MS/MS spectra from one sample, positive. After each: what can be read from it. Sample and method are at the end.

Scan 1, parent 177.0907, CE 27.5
69.0705 30 C5H9+
79.0548 25 C6H7+ (loss of C5H6O2)
81.0704 42 C6H9+ (loss of C5H4O2)
91.0546 56 C7H7+ (loss of C4H6O2)
93.0703 52 C7H9+ (loss of C4H4O2)
95.0859 42 C7H11+ (loss of C4H2O2)
103.0546 29 C8H7+ (loss of C3H6O2)
105.0701 18 C8H9+ (loss of C3H4O2)
106.0415 36 C7H6O+•
107.0494 21 C7H7O+ (loss of C4H6O)
107.0857 68 C8H11+ (loss of C3H2O2)
109.1014 15
111.0806 28 C7H11O+ (loss of C4H2O)
115.0543 29 C9H7+ (loss of C2H6O2)
116.0624 24 C9H8+•
117.0700 103 C9H9+ (loss of C2H4O2)
121.0649 59 C8H9O+ (loss of C3H4O)
121.1012 93 C9H13+ (loss of C2O2)
131.0491 15 C9H7O+ (loss of C2H6O)
133.0648 23 C9H9O+ (loss of C2H4O)
134.0724 29 C9H10O+•
135.0806 18 C9H11O+ (loss of C2H2O)
135.1165 19
144.0567 17 C10H8O+•
145.0646 19 C10H9O+ (loss of CH4O)
149.0595 54 C9H9O2+ (loss of C2H4)
162.0672 105 C10H10O2+•
177.0907 999 precursor
Which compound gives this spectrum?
Composition C11H13O2+; not identified further.

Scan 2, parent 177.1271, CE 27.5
55.0550 213 C4H7+
69.0341 161 C4H5O+
69.0705 73 C5H9+
79.0548 70 C6H7+ (loss of C6H10O)
81.0704 88 C6H9+ (loss of C6H8O)
91.0546 116 C7H7+ (loss of C5H10O)
93.0702 209 C7H9+ (loss of C5H8O)
95.0859 108 C7H11+ (loss of C5H6O)
98.9844 43
105.0702 110 C8H9+ (loss of C4H8O)
107.0857 282 C8H11+ (loss of C4H6O)
109.0651 41 C7H9O+ (loss of C5H8)
117.0338 55
117.0701 54 C9H9+ (loss of C3H8O)
119.0855 95 C9H11+ (loss of C3H6O)
121.0648 156 C8H9O+ (loss of C4H8)
121.1012 228 C9H13+ (loss of C3H4O)
123.0805 284 C8H11O+ (loss of C4H6)
131.0853 86 C10H11+ (loss of C2H6O)
133.1010 67 C10H13+ (loss of C2H4O)
135.0803 244 C9H11O+ (loss of C3H6)
135.1167 142 C10H15+ (loss of C2H2O)
144.0931 61 C11H12+•
145.0284 73
149.0596 87
149.1326 58 C11H17+ (loss of CO)
159.1166 299 C12H15+ (loss of H2O)
177.1271 999 precursor
What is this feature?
Composition C12H17O+; not identified further.

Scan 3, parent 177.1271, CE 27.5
55.0550 254 C4H7+
67.0549 209 C5H7+
69.0706 435 C5H9+
71.0498 117 C4H7O+
79.0548 553 C6H7+ (loss of C6H10O)
81.0704 499 C6H9+ (loss of C6H8O)
83.0860 116 C6H11+ (loss of C6H6O)
91.0546 430 C7H7+ (loss of C5H10O)
93.0703 999 C7H9+ (loss of C5H8O)
95.0496 136 C6H7O+ (loss of C6H10)
95.0859 266 C7H11+ (loss of C5H6O)
105.0701 287 C8H9+ (loss of C4H8O)
107.0494 98 C7H7O+ (loss of C5H10)
107.0857 713 C8H11+ (loss of C4H6O)
109.0650 136 C7H9O+ (loss of C5H8)
117.0700 285 C9H9+ (loss of C3H8O)
119.0856 203 C9H11+ (loss of C3H6O)
121.0648 265 C8H9O+ (loss of C4H8)
121.1012 310 C9H13+ (loss of C3H4O)
131.0854 321 C10H11+ (loss of C2H6O)
133.1012 114 C10H13+ (loss of C2H4O)
135.0803 145 C9H11O+ (loss of C3H6)
135.1167 113 C10H15+ (loss of C2H2O)
144.0930 88
149.0597 81
149.1323 156 C11H17+ (loss of CO)
159.1167 289 C12H15+ (loss of H2O)
177.1272 539 precursor
Which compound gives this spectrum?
Composition C12H17O+; not identified further.

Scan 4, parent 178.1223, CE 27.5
79.0547 6
88.0221 5
91.0547 25 C7H7+ (loss of C4H9NO)
92.0497 5
93.0575 5
105.0701 11
107.0860 6
117.0696 8
118.0652 46 C8H8N+ (loss of C3H8O)
118.9674 8
119.0493 32 C8H7O+ (loss of C3H9N)
119.0730 57 C8H9N+•
132.0806 8
134.0963 448 C9H12N+ (loss of C2H4O)
135.0992 13
147.0439 49
160.1120 7
161.0596 9
162.0913 16
163.0987 9
178.1224 999 precursor
Best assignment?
Ion C11H16NO+, likely [M+H]+ of C11H15NO; structure open.

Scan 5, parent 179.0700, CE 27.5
55.0186 224 C3H3O+
67.0549 61 C5H7+
79.0547 48 C6H7+
81.0705 88
91.0547 464 C7H7+ benzyl/tropylium
93.0702 44 C7H9+ (loss of C3H2O3)
95.0496 66 C6H7O+ (loss of C4H4O2)
95.0859 87 C7H11+ (loss of C3O3)
105.0701 217 C8H9+ (loss of C2H2O3)
107.0858 47
109.1014 77
118.0414 44
119.0492 667 C8H7O+ (loss of C2H4O2)
119.0855 74
121.1011 41
123.0442 136 C7H7O2+ (loss of C3H4O)
123.0803 44 C8H11O+ (loss of C2O2)
133.0648 176 C9H9O+ (loss of CH2O2)
133.1012 84
136.0518 118 C8H8O2+•
137.0595 68 C8H9O2+ (loss of C2H2O)
146.0360 80
147.0438 999 C9H7O2+ coumaroyl acylium
151.0389 48 C8H7O3+ (loss of C2H4)
151.0752 132 C9H11O2+ (loss of CO)
161.0596 397 C10H9O2+ (loss of H2O)
164.0470 47
179.0702 606 precursor
What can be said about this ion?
[M+H]+, C10H10O3, COc1cc(C=CC=O)ccc1O, Coniferyl aldehyde [level 2]. Class: Benzenoids > Phenols.

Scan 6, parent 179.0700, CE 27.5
55.0186 63 C3H3O+
67.0549 88 C5H7+
79.0548 102 C6H7+
81.0704 54 C6H9+ (loss of C4H2O3)
91.0546 232 C7H7+ (loss of C3H4O3)
93.0703 73 C7H9+ (loss of C3H2O3)
95.0496 204 C6H7O+ (loss of C4H4O2)
95.0859 75 C7H11+ (loss of C3O3)
105.0701 240 C8H9+ (loss of C2H2O3)
107.0857 48 C8H11+ (loss of C2O3)
109.0649 62 C7H9O+ (loss of C3H2O2)
110.0364 48
119.0493 241 C8H7O+ (loss of C2H4O2)
119.0855 65
121.0648 45 C8H9O+ (loss of C2H2O2)
123.0441 999 C7H7O2+ (loss of C3H4O)
123.0803 105 C8H11O+ (loss of C2O2)
133.0647 56 C9H9O+ (loss of CH2O2)
133.1011 195
137.0596 68 C8H9O2+ (loss of C2H2O)
137.0955 44
147.0439 265 C9H7O2+ (loss of CH4O)
151.0388 69 C8H7O3+ (loss of C2H4)
151.0752 497 C9H11O2+ (loss of CO)
161.0594 67 C10H9O2+ (loss of H2O)
161.0957 93
161.1322 47
179.0701 926 precursor
What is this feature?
Composition C10H11O3+; not identified further.

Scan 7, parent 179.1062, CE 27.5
55.0186 117 C3H3O+
67.0549 123 C5H7+
81.0340 127 C5H5O+ (loss of C6H10O)
81.0704 103 C6H9+ (loss of C5H6O2)
83.0497 122 C5H7O+ (loss of C6H8O)
91.0547 357 C7H7+ (loss of C4H8O2)
93.0703 255 C7H9+ (loss of C4H6O2)
95.0495 266 C6H7O+ (loss of C5H8O)
95.0859 249 C7H11+ (loss of C4H4O2)
105.0337 94 C7H5O+ (loss of C4H10O)
105.0701 216 C8H9+ (loss of C3H6O2)
107.0857 122 C8H11+ (loss of C3H4O2)
109.0650 162 C7H9O+ (loss of C4H6O)
109.1013 173 C8H13+ (loss of C3H2O2)
119.0493 205 C8H7O+ (loss of C3H8O)
119.0856 153 C9H11+ (loss of C2H4O2)
121.0648 999 C8H9O+ (loss of C3H6O)
121.1012 153 C9H13+ (loss of C2H2O2)
123.0440 218 C7H7O2+ (loss of C4H8)
123.0804 120 C8H11O+ (loss of C3H4O)
133.1010 204 C10H13+ (loss of CH2O2)
137.0596 96 C8H9O2+ (loss of C3H6)
137.0959 152 C9H13O+ (loss of C2H2O)
147.0439 277
151.1479 96
161.0597 115
161.0958 296 C11H13O+ (loss of H2O)
179.1063 369 precursor
What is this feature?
Composition C11H15O2+; not identified further.

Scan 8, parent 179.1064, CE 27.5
55.0187 50 C3H3O+
67.0549 61 C5H7+
79.0548 64 C6H7+
81.0341 75 C5H5O+ (loss of C6H10O)
81.0705 126 C6H9+ (loss of C5H6O2)
83.0497 182 C5H7O+ (loss of C6H8O)
91.0547 169 C7H7+ (loss of C4H8O2)
93.0703 80 C7H9+ (loss of C4H6O2)
95.0495 266 C6H7O+ (loss of C5H8O)
105.0338 46 C7H5O+ (loss of C4H10O)
105.0701 114 C8H9+ (loss of C3H6O2)
107.0130 38
109.0650 999 C7H9O+ (loss of C4H6O)
109.1014 64 C8H13+ (loss of C3H2O2)
119.0493 146 C8H7O+ (loss of C3H8O)
119.0856 58 C9H11+ (loss of C2H4O2)
120.0812 44
121.0649 147 C8H9O+ (loss of C3H6O)
123.0441 121 C7H7O2+ (loss of C4H8)
133.1012 198 C10H13+ (loss of CH2O2)
135.0804 61 C9H11O+ (loss of C2H4O)
137.0959 201 C9H13O+ (loss of C2H2O)
147.0439 290
151.0389 225
151.1116 92 C10H15O+ (loss of CO)
161.0233 93
161.0959 180 C11H13O+ (loss of H2O)
179.1064 725 precursor
What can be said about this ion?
Composition C11H15O2+; not identified further.

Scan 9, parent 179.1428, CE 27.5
55.0186 77 C3H3O+
55.0551 292 C4H7+
57.0344 121 C3H5O+
67.0550 608 C5H7+
69.0706 338 C5H9+
71.0498 78 C4H7O+
79.0548 274 C6H7+
81.0705 783 C6H9+ (loss of C6H10O)
91.0547 197 C7H7+ (loss of C5H12O)
93.0703 290 C7H9+ (loss of C5H10O)
95.0496 168 C6H7O+ (loss of C6H12)
95.0859 999 C7H11+ (loss of C5H8O)
105.0701 236 C8H9+ (loss of C4H10O)
107.0859 255 C8H11+ (loss of C4H8O)
109.0650 191 C7H9O+ (loss of C5H10)
109.1014 452 C8H13+ (loss of C4H6O)
119.0496 82
119.0857 265 C9H11+ (loss of C3H8O)
121.1013 107 C9H13+ (loss of C3H6O)
123.0805 274 C8H11O+ (loss of C4H8)
133.1010 132 C10H13+ (loss of C2H6O)
135.1168 79 C10H15+ (loss of C2H4O)
137.0959 213 C9H13O+ (loss of C3H6)
147.0441 164
151.1479 107 C11H19+ (loss of CO)
161.0592 88
161.1322 192 C12H17+ (loss of H2O)
179.1428 547 precursor
What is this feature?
Composition C12H19O+; not identified further.

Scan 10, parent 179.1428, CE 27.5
55.0550 51 C4H7+
57.0343 58 C3H5O+
67.0549 254 C5H7+
69.0706 61 C5H9+
79.0548 182 C6H7+
81.0705 681 C6H9+ (loss of C6H10O)
83.0497 52 C5H7O+ (loss of C7H12)
83.0859 34 C6H11+ (loss of C6H8O)
85.0652 55 C5H9O+ (loss of C7H10)
91.0547 229 C7H7+ (loss of C5H12O)
93.0703 291 C7H9+ (loss of C5H10O)
95.0859 605 C7H11+ (loss of C5H8O)
97.0652 118 C6H9O+ (loss of C6H10)
99.0808 65 C6H11O+ (loss of C6H8)
105.0702 274 C8H9+ (loss of C4H10O)
107.0859 152 C8H11+ (loss of C4H8O)
109.0650 46 C7H9O+ (loss of C5H10)
109.1015 61 C8H13+ (loss of C4H6O)
111.0807 33 C7H11O+ (loss of C5H8)
119.0494 57
119.0856 396 C9H11+ (loss of C3H8O)
121.1013 122 C9H13+ (loss of C3H6O)
123.0808 51 C8H11O+ (loss of C4H8)
133.1011 275 C10H13+ (loss of C2H6O)
135.1167 287 C10H15+ (loss of C2H4O)
147.0440 69
161.1323 813 C12H17+ (loss of H2O)
179.1429 999 precursor
What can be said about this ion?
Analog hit: 12-Hydroxy lauric acid | O=C(O)CCCCCCCCCCCO | [M+H-2H2O]+ | delta -2.0157 | -H2. 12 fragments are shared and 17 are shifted. That gives C12H19O+. The link is tentative.

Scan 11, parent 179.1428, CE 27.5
55.0186 85 C3H3O+
55.0551 205 C4H7+
57.0342 61 C3H5O+
67.0549 884 C5H7+
69.0343 77 C4H5O+
69.0705 180 C5H9+
79.0548 208 C6H7+
81.0704 628 C6H9+ (loss of C6H10O)
91.0547 170 C7H7+ (loss of C5H12O)
93.0703 238 C7H9+ (loss of C5H10O)
95.0496 142 C6H7O+ (loss of C6H12)
95.0859 999 C7H11+ (loss of C5H8O)
105.0702 195 C8H9+ (loss of C4H10O)
107.0859 169 C8H11+ (loss of C4H8O)
109.0649 121 C7H9O+ (loss of C5H10)
109.1014 605 C8H13+ (loss of C4H6O)
119.0494 107
119.0856 191 C9H11+ (loss of C3H8O)
121.1014 69 C9H13+ (loss of C3H6O)
123.0805 127 C8H11O+ (loss of C4H8)
133.1011 92 C10H13+ (loss of C2H6O)
135.1165 83 C10H15+ (loss of C2H4O)
137.0959 138 C9H13O+ (loss of C3H6)
147.0439 173
151.1481 131 C11H19+ (loss of CO)
161.0596 87
161.1323 112 C12H17+ (loss of H2O)
179.1428 479 precursor
What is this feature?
Composition C12H19O+; not identified further.

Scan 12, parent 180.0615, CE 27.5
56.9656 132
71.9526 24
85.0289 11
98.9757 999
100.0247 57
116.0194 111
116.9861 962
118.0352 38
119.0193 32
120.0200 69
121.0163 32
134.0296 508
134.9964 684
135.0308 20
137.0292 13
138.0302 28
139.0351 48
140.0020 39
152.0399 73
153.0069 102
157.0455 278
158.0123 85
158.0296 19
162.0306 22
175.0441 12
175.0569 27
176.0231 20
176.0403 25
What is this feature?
Unassigned.

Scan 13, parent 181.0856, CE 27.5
65.0392 33 C5H5+
67.0549 36 C5H7+
79.0548 76 C6H7+
81.0704 45 C6H9+
91.0546 132 C7H7+ (loss of C3H6O3)
93.0703 188 C7H9+ (loss of C3H4O3)
95.0496 74 C6H7O+ (loss of C4H6O2)
97.0652 33 C6H9O+ (loss of C4H4O2)
98.9757 74
103.0545 48 C8H7+ (loss of C2H6O3)
107.0495 50 C7H7O+ (loss of C3H6O2)
107.0858 131 C8H11+ (loss of C2H2O3)
116.9860 83
121.0648 110 C8H9O+ (loss of C2H4O2)
121.1012 161
123.0443 40 C7H7O2+ (loss of C3H6O)
125.0598 53 C7H9O2+ (loss of C3H4O)
134.9964 76
135.1167 66
136.0757 39
137.0596 153 C8H9O2+ (loss of C2H4O)
138.0675 49 C8H10O2+•
145.1010 35
148.0517 314 C9H8O2+•
149.0597 110 C9H9O2+ (loss of CH4O)
151.0387 44 C8H7O3+ (loss of C2H6)
163.1116 95
181.0856 999 precursor
Identity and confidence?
Composition C10H13O3+; not identified further.

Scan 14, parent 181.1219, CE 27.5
59.0499 22 C3H7O+
67.0550 18 C5H7+
69.0706 24 C5H9+
79.0548 43 C6H7+
81.0704 53 C6H9+
83.0496 16
91.0546 30 C7H7+ (loss of C4H10O2)
93.0703 126 C7H9+ (loss of C4H8O2)
95.0495 22
95.0860 97 C7H11+ (loss of C4H6O2)
97.0652 20 C6H9O+ (loss of C5H8O)
98.9757 100
105.0699 17 C8H9+ (loss of C3H8O2)
107.0858 199 C8H11+ (loss of C3H6O2)
109.1014 18 C8H13+ (loss of C3H4O2)
116.9861 93
119.0856 22 C9H11+ (loss of C2H6O2)
121.0649 41 C8H9O+ (loss of C3H8O)
121.1012 122 C9H13+ (loss of C2H4O2)
123.0806 25 C8H11O+ (loss of C3H6O)
125.0596 34 C7H9O2+ (loss of C4H8)
134.9965 73
135.1167 311 C10H15+ (loss of CH2O2)
139.0751 51 C8H11O2+ (loss of C3H6)
145.1010 84 C11H13+ (loss of 2 H2O)
158.0124 18
163.1116 225 C11H15O+ (loss of H2O)
181.1221 999 precursor
Annotation?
Putatively Dihydroactinidiolide (C11H16O2, [M+H]+): CC1(C)CCCC2(C)OC(=O)C=C12 No standard was run, so an isomer is possible. Class: Organoheterocyclic compounds > Benzofurans.

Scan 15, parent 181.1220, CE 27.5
67.0550 132 C5H7+
69.0705 115 C5H9+
79.0548 366 C6H7+
81.0704 298 C6H9+
91.0546 400 C7H7+ (loss of C4H10O2)
93.0703 636 C7H9+ (loss of C4H8O2)
95.0495 199 C6H7O+ (loss of C5H10O)
95.0859 224 C7H11+ (loss of C4H6O2)
97.0652 180 C6H9O+ (loss of C5H8O)
98.9757 220
103.0545 121 C8H7+ (loss of C3H10O2)
105.0702 255 C8H9+ (loss of C3H8O2)
107.0857 454 C8H11+ (loss of C3H6O2)
109.1014 161 C8H13+ (loss of C3H4O2)
116.9861 213
119.0493 165 C8H7O+ (loss of C3H10O)
121.0648 548 C8H9O+ (loss of C3H8O)
121.1012 711 C9H13+ (loss of C2H4O2)
123.0804 168 C8H11O+ (loss of C3H6O)
125.0598 136 C7H9O2+ (loss of C4H8)
134.9963 187
135.1167 237 C10H15+ (loss of CH2O2)
137.0595 599 C8H9O2+ (loss of C3H8)
145.1010 462 C11H13+ (loss of 2 H2O)
149.0597 237
151.0752 179 C9H11O2+ (loss of C2H6)
163.1116 650 C11H15O+ (loss of H2O)
181.1219 999 precursor
Identity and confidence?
Composition C11H17O2+; not identified further.

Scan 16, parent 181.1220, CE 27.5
57.0707 305 C4H9+
59.0500 47 C3H7O+
69.0706 44 C5H9+
79.0549 62 C6H7+
81.0340 64 C5H5O+
81.0702 31
83.0496 551 C5H7O+ (loss of C6H10O)
91.0546 25
93.0703 61 C7H9+ (loss of C4H8O2)
95.0496 165 C6H7O+ (loss of C5H10O)
97.0651 261 C6H9O+ (loss of C5H8O)
98.9755 60
105.0700 36
107.0498 23
107.0858 87 C8H11+ (loss of C3H6O2)
116.9859 35
117.0695 16
119.0853 26
121.0646 27
121.1011 72 C9H13+ (loss of C2H4O2)
125.0597 918 C7H9O2+ (loss of C4H8)
126.0633 19
134.9962 40
135.1165 38
145.1011 88 C11H13+ (loss of 2 H2O)
163.1115 999 C11H15O+ (loss of H2O)
164.1149 29
181.1219 504 precursor
Which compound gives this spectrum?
Composition C11H17O2+; not identified further.

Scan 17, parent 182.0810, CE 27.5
53.0393 114 C4H5+
55.0549 50 C4H7+
65.0393 69 C5H5+
67.0549 248 C5H7+
69.0705 58 C5H9+
79.0548 278 C6H7+
81.0705 418 C6H9+
86.0238 43 C3H4NO2+ (loss of C6H8O)
91.0546 57 C7H7+ (loss of C2H5NO3)
93.0581 54
95.0496 615 C6H7O+ (loss of C3H5NO2)
97.0653 89 C6H9O+ (loss of C3H3NO2)
98.0967 47 C6H12N+ (loss of C3O3)
107.0729 44
108.0810 570 C7H10N+ (loss of C2H2O3)
109.0650 69 C7H9O+ (loss of C2H3NO2)
110.0604 63 C6H8NO+ (loss of C3H4O2)
123.0442 431 C7H7O2+ (loss of C2H5NO)
125.0598 272 C7H9O2+ (loss of C2H3NO)
126.0550 318 C6H8NO2+ (loss of C3H4O)
126.0913 159 C7H12NO+ (loss of C2O2)
136.0756 918 C8H10NO+ (loss of CH2O2)
140.0468 196 C7H8O3+•
140.0816 45
154.0860 271 C8H12NO2+ (loss of CO)
155.0701 141 C8H11O3+ (loss of HCN)
164.0705 796 C9H10NO2+ (loss of H2O)
182.0809 999 precursor
Best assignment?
Ion C9H12NO3+, likely [M+H]+ of C9H11NO3; structure open.

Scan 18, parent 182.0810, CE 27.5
65.0394 45 C5H5+
67.0550 715 C5H7+
69.0342 14
69.0706 74 C5H9+
81.0342 12
81.0705 11
86.0243 21
86.0606 15
95.0496 999 C6H7O+ (loss of C3H5NO2)
96.0529 14
108.0810 11
109.0762 10
113.0602 17
123.0442 73 C7H7O2+ (loss of C2H5NO)
134.9963 12
136.0757 66 C8H10NO+ (loss of CH2O2)
137.0595 10
140.0468 16
140.0820 19
154.0861 107 C8H12NO2+ (loss of CO)
155.0703 24
164.0701 27
164.0827 14
182.0808 245 precursor
Best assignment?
Composition C9H12NO3+; not identified further.

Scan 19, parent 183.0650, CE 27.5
53.0394 106 C4H5+
55.0186 32 C3H3O+
65.0393 36 C5H5+
67.0549 110 C5H7+
69.0705 27
81.0341 21 C5H5O+
81.0705 81
85.0653 22
93.0703 30
95.0496 999 C6H7O+ (loss of C3H4O3)
95.0859 57
98.9846 38
105.0340 35
105.0449 55
105.0701 31
107.0859 25
109.1015 31
111.0807 23
119.0854 21
121.1013 24
123.0441 918 C7H7O2+ (loss of C2H4O2)
123.1170 43
125.0234 34 C6H5O3+ (loss of C3H6O)
140.0467 318 C7H8O3+•
147.1168 41
155.0701 307 C8H11O3+ (loss of CO)
165.1277 32
183.0652 101 precursor
What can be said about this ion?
Neutral formula C9H10O4 ([M+H]+); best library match Syringaldehyde, SMILES COc1cc(C=O)cc(OC)c1O. A positional isomer or stereoisomer could give the same spectrum. Compound class: Benzenoids / Phenols. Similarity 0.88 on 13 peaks.

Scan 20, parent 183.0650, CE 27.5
53.0394 104 C4H5+
55.0186 31 C3H3O+
65.0394 43 C5H5+
67.0550 102 C5H7+
69.0705 15
77.0391 16 C6H5+ phenyl
79.0548 14
81.0340 21 C5H5O+
81.0704 43
93.0705 15
95.0496 970 C6H7O+ (loss of C3H4O3)
95.0860 46
96.0529 14
98.9846 19
105.0340 20
105.0450 47
105.0703 14
109.1013 29
123.0441 999 C7H7O2+ (loss of C2H4O2)
123.1169 17
124.0474 20
125.0235 36 C6H5O3+ (loss of C3H6O)
137.0597 18
140.0467 315 C7H8O3+•
155.0701 316 C8H11O3+ (loss of CO)
165.1276 17
168.0411 27
183.0653 133 precursor
What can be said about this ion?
Putatively Syringaldehyde (C9H10O4, [M+H]+): COc1cc(C=O)cc(OC)c1O. Compound class: Benzenoids > Phenols. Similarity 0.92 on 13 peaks.

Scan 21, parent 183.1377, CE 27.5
55.0550 133 C4H7+
67.0550 155 C5H7+
69.0706 126 C5H9+
71.0498 481 C4H7O+
73.0654 153 C4H9O+
79.0548 204 C6H7+
81.0705 443 C6H9+
85.0654 194 C5H9O+ (loss of C6H10O)
93.0704 186 C7H9+ (loss of C4H10O2)
95.0496 372 C6H7O+ (loss of C5H12O)
95.0860 263 C7H11+ (loss of C4H8O2)
97.0652 643 C6H9O+ (loss of C5H10O)
99.0808 999 C6H11O+ (loss of C5H8O)
105.0702 167 C8H9+ (loss of C3H10O2)
107.0858 135 C8H11+ (loss of C3H8O2)
109.0651 94 C7H9O+ (loss of C4H10O)
109.1015 128 C8H13+ (loss of C3H6O2)
121.1013 107 C9H13+ (loss of C2H6O2)
123.0441 350
123.1169 104 C9H15+ (loss of C2H4O2)
127.0754 163 C7H11O2+ (loss of C4H8)
137.0597 92
137.1318 93 C10H17+ (loss of CH2O2)
140.0464 128
147.1165 113 C11H15+ (loss of 2 H2O)
155.0703 112
165.1278 131 C11H17O+ (loss of H2O)
183.1379 164 precursor
Best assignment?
Composition C11H19O2+; not identified further.

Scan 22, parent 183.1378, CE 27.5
55.0550 198 C4H7+
67.0550 301 C5H7+
69.0342 58 C4H5O+
69.0706 247 C5H9+
71.0498 122 C4H7O+
79.0548 153 C6H7+
81.0704 999 C6H9+
83.0497 81 C5H7O+
83.0861 107 C6H11+
85.0653 148 C5H9O+ (loss of C6H10O)
91.0547 173 C7H7+ (loss of C4H12O2)
93.0703 151 C7H9+ (loss of C4H10O2)
95.0496 227 C6H7O+ (loss of C5H12O)
95.0860 262 C7H11+ (loss of C4H8O2)
98.9846 63
105.0702 316 C8H9+ (loss of C3H10O2)
107.0858 148 C8H11+ (loss of C3H8O2)
109.0651 94 C7H9O+ (loss of C4H10O)
119.0856 273 C9H11+ (loss of C2H8O2)
121.1013 314 C9H13+ (loss of C2H6O2)
123.0442 194
123.0806 85 C8H11O+ (loss of C3H8O)
123.1169 487 C9H15+ (loss of C2H4O2)
140.0466 76
141.0697 118
147.1167 628 C11H15+ (loss of 2 H2O)
155.0703 67
165.1273 322 C11H17O+ (loss of H2O)
Which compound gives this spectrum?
Composition C11H19O2+; not identified further.

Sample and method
Species named by the depositors: Quercus aliena var. acutiserrata
Acquired on: Q Exactive
Data set: Reference metabolome of Quercus aliena var. acutiserrata, several tissues, redundant spectra removed
